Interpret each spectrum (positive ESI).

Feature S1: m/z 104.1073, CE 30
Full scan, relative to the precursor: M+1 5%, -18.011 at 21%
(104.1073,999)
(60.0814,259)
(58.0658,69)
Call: Choline, C[N+](C)(C)CCO; C5H14NO, [M]+. No standard was run. Likely class: Organonitrogen compounds. tR 1202 s.
Structure candidates for C5H14NO [M]+, most likely first: Choline, C[N+](C)(C)CCO (0.93); none of these (0.07)
Peaks: 104.1073: C5H14NO+ (precursor); 60.0814: C3H10N+ protonated trimethylamine; 58.0658: C3H8N+ dimethyliminium

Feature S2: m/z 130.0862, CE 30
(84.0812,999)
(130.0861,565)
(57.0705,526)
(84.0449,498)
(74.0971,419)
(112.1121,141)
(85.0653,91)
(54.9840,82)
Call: Likely formula C6H11NO2 ([M+H]+, ion C6H12NO2+). tR 1204 s.
Structure candidates for C6H11NO2 [M+H]+, most likely first: Pipecolic acid, O=C(O)C1CCCCN1 (0.20); cycloleucine, NC1(C(=O)O)CCCC1 (0.04); 2-imino-3-methylpentanoic acid, CCC(C)C(=N)C(=O)O (0.04); N-(2-methylpropyl)-2-oxoacetamide, CC(C)CNC(=O)C=O (0.03); none of these (0.69)
Peaks: 130.0861: C6H12NO2+ (precursor); 85.0653: C5H9O+ (loss of CH3NO); 84.0812: C5H10N+ (loss of CH2O2); 84.0449: C4H6NO+ (loss of C2H6O); 74.0971: C4H12N+ (loss of C2O2); 57.0705: C4H9+ (loss of C2H3NO2)

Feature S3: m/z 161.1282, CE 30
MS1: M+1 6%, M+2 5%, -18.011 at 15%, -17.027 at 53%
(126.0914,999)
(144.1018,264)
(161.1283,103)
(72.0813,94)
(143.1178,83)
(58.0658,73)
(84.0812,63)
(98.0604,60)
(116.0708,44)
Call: Ion formula C7H17N2O2+; adduct and structure open. tR 1205 s.
Peaks: 161.1283: C7H17N2O2+ (precursor); 144.1018: C7H14NO2+ (loss of NH3); 143.1178: C7H15N2O+ (loss of H2O); 126.0914: C7H12NO+ (loss of H2O + NH3); 116.0708: C5H10NO2+ (loss of C2H7N); 98.0604: C5H8NO+ (loss of C2H9NO); 84.0812: C5H10N+ (loss of C2H7NO2); 72.0813: C4H10N+ (loss of C3H7NO2); 58.0658: C3H8N+ (loss of C4H9NO2)

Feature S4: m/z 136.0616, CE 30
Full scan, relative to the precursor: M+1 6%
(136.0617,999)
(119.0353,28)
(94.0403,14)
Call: Ion formula C5H6N5+; adduct and structure open. tR 1206 s.
Peaks: 136.0617: C5H6N5+ (precursor); 119.0353: C5H3N4+ (loss of NH3); 94.0403: C4H4N3+ (loss of CH2N2)

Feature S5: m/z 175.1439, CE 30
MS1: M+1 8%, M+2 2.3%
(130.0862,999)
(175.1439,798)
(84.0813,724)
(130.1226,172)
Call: Likely formula C8H18N2O2 ([M+H]+, ion C8H19N2O2+). tR 1207 s.
Structure candidates for C8H18N2O2 [M+H]+, most likely first: N6,N6-Dimethyllysine, CN(C)CCCCC(N)C(=O)O (0.38); 2-amino-6-(ethylamino)hexanoic acid, CCNCCCCC(N)C(=O)O (0.05); none of these (0.57)
Peaks: 175.1439: C8H19N2O2+ (precursor); 130.1226: C7H16NO+ (loss of CH3NO); 130.0862: C6H12NO2+ (loss of C2H7N); 84.0813: C5H10N+ (loss of C3H9NO2)

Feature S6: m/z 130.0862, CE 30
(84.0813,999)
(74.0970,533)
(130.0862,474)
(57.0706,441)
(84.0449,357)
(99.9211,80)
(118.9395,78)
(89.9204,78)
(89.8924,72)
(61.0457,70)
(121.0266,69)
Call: Likely formula C6H11NO2 ([M+H]+, ion C6H12NO2+). tR 1208 s.
Structure candidates for C6H11NO2 [M+H]+, most likely first: Pipecolic acid, O=C(O)C1CCCCN1 (0.20); cycloleucine, NC1(C(=O)O)CCCC1 (0.04); 2-imino-3-methylpentanoic acid, CCC(C)C(=N)C(=O)O (0.04); N-(2-methylpropyl)-2-oxoacetamide, CC(C)CNC(=O)C=O (0.03); none of these (0.69)
Peaks: 130.0862: C6H12NO2+ (precursor); 84.0813: C5H10N+ (loss of CH2O2); 84.0449: C4H6NO+ (loss of C2H6O); 74.0970: C4H12N+ (loss of C2O2); 57.0706: C4H9+ (loss of C2H3NO2)

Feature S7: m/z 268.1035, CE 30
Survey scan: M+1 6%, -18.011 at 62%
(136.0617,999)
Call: Ion formula probably C10H14N5O4+. tR 1209 s.
Structure candidates for C10H13N5O4 [M+H]+, most likely first: 2-(hydroxymethyl)-5-(2-imino-1H-purin-9-yl)oxolane-3,4-diol, N=c1nc2c(c[nH]1)ncn2C1OC(CO)C(O)C1O (0.11); Adenosine, Nc1ncnc2c1ncn2C1OC(CO)C(O)C1O (0.07); Nc1nncc2c1ncn2C1OC(CO)C(O)C1O (0.04); 2-(6-aminopurin-9-yl)-5-methoxyoxolane-3,4-diol, COC1OC(n2cnc3c(N)ncnc32)C(O)C1O (0.04); none of these (0.74)
Peaks: 136.0617: C5H6N5+ (loss of C5H8O4)

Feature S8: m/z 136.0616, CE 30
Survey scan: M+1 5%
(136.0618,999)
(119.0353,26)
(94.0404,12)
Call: Ion formula C5H6N5+; adduct and structure open. tR 1210 s.
Peaks: 136.0618: C5H6N5+ (precursor); 119.0353: C5H3N4+ (loss of NH3); 94.0404: C4H4N3+ (loss of CH2N2)

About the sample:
Organism: Mus musculus
MS platform: Thermo Q Exactive HF-X Orbitrap
Study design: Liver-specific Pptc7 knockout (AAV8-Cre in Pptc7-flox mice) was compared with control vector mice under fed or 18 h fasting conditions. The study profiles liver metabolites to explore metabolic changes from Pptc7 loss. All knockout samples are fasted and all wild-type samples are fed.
Material: Liver
Method: HILIC positive mode
Treatment: fasting 18 h
Genotype: hepatic Pptc7 knockout
Extract: acetonitrile/methanol/water 4/4/2
Project: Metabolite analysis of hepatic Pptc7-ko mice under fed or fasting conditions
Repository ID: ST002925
